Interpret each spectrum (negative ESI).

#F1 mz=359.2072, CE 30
[59.0138, 999] [C2H3O2-]|[64.9388, 105]|[71.0385, 111]|[87.0086, 178] [C3H3O3-]|[87.0454, 132] [C4H7O2-]|
[223.1554, 122] [C10H23O5-]
Interpretation: The ion is C18H31O7-. Estimated probability 0.98. Elutes at 16.3 min.

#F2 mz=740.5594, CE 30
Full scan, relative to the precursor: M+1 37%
[152.1888, 63]|[210.9582, 51]|[229.0530, 52]|[279.2327, 999] [C18H31O2-]|[281.2496, 260]|
[287.8383, 46]|[293.2483, 306] [C19H33O2-]|[295.2650, 76] [C19H35O2-]|[464.3164, 61]|[478.3357, 109]|
[618.6811, 51]|[740.5577, 168] [precursor]
Interpretation: C42H79NO7P-; most likely C42H80NO7P as [M-H]-. No structure assigned. Class: Glycerophospholipids. Estimated probability 0.94. Elutes at 16.4 min.

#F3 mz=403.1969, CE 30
[59.0138, 999] [C2H3O2-]|[97.0658, 291] [C6H9O-]|[113.0608, 172] [C6H9O2-]|[330.9810, 154]
Interpretation: The ion is C19H31O9-. Estimated probability 0.99. Elutes at 16.4 min.

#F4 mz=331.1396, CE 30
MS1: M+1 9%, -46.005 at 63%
[59.0138, 999] [C2H3O2-]|[87.0087, 157] [C3H3O3-]|[128.9919, 90]|[209.1162, 77]|[271.1187, 166] [C13H19O6-]
Interpretation: The ion is C15H23O8-. Estimated probability 0.99. Elutes at 16.3 min.

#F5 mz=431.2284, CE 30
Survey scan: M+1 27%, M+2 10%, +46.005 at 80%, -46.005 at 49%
[57.0343, 270] [C3H5O-]|[59.0139, 999] [C2H3O2-]|[64.0756, 181]|[87.0088, 297] [C3H3O3-]|[143.0718, 283] [C7H11O3-]|
[215.8262, 207]|[243.1565, 204]|[431.2253, 226] [precursor]
Interpretation: The ion is C21H35O9-. Estimated probability 0.96. Elutes at 16.3 min.

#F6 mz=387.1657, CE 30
[59.0137, 999] [C2H3O2-]|[87.0092, 211] [C3H3O3-]|[247.1305, 197]
Interpretation: The ion is C18H27O9-. Estimated probability 0.91. Elutes at 16.4 min.

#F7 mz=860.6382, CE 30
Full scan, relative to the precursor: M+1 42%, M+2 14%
[168.0430, 83] [C4H11NO4P-]|[281.2493, 58] [C18H33O2-]|[283.2231, 37]|[283.2641, 999] [C18H35O2-]|[284.2677, 56]|
[295.2641, 902] [C19H35O2-]|[296.2682, 45]|[508.3405, 42] [C25H51NO7P-]|[520.3420, 59] [C26H51NO7P-]|[786.6016, 380] [C44H85NO8P-]|
[787.6252, 144]
Interpretation: phosphatidylcholine; PC 18:0_19:1; C45H88NO8P; [M+CH3COO]-. Elutes at 16.3 min.

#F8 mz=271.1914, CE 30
[59.0140, 383] [C2H3O2-]|[87.0091, 331] [C3H3O3-]|[183.1032, 470] [C10H15O3-]|[271.1906, 999] [precursor]
Interpretation: The ion is C15H27O4-. Estimated probability 0.99. Elutes at 16.3 min.

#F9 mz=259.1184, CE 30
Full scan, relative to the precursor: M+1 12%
[57.0346, 167] [C3H5O-]|[59.0138, 572] [C2H3O2-]|[73.0294, 132] [C3H5O2-]|[87.0086, 876] [C3H3O3-]|[87.0449, 50] [C4H7O2-]|
[95.0503, 67] [C6H7O-]|[97.0657, 83] [C6H9O-]|[99.0450, 208] [C5H7O2-]|[111.0814, 152] [C7H11O-]|[113.0607, 138] [C6H9O2-]|
[125.0607, 42] [C7H9O2-]|[127.0397, 60] [C6H7O3-]|[127.0764, 68] [C7H11O2-]|[143.0713, 165] [C7H11O3-]|[153.0918, 75] [C9H13O2-]|
[199.0973, 48] [C10H15O4-]|[215.0929, 50] [C10H15O5-]|[259.1191, 999] [precursor]
Interpretation: The ion is C12H19O6-. Estimated probability 1.00. Elutes at 16.4 min.

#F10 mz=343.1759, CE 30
[59.0139, 999] [C2H3O2-]|[113.0599, 264] [C6H9O2-]
Interpretation: The ion is C17H27O7-. Estimated probability 0.99. Elutes at 16.4 min.

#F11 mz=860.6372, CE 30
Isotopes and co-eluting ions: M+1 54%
[168.0429, 210] [C4H11NO4P-]|[283.2642, 999] [C18H35O2-]|[284.2678, 601]|[295.2642, 859] [C19H35O2-]|[296.2675, 565]|
[509.3356, 30]|[521.3439, 35]|[786.6012, 55] [C44H85NO8P-]|[787.6163, 733]|[788.6323, 83]
Interpretation: Fragments are those of a phosphatidylcholine. Mass fits PC 18:0_19:1, C45H88NO8P, as [M+CH3COO]-. Elutes at 16.4 min.

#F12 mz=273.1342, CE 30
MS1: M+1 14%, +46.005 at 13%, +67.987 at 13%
[59.0139, 790] [C2H3O2-]|[87.0089, 504] [C3H3O3-]|[99.0448, 228] [C5H7O2-]|[125.0971, 190] [C8H13O-]|[213.0772, 795] [C10H13O5-]|
[273.1351, 999] [precursor]
Interpretation: The ion is C13H21O6-. Estimated probability 0.98. Elutes at 16.3 min.

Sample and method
MS platform: Thermo Orbitrap ID-X Tribrid
Method: negative mode lipidomics, C18
Run type: pooled QC
Sample: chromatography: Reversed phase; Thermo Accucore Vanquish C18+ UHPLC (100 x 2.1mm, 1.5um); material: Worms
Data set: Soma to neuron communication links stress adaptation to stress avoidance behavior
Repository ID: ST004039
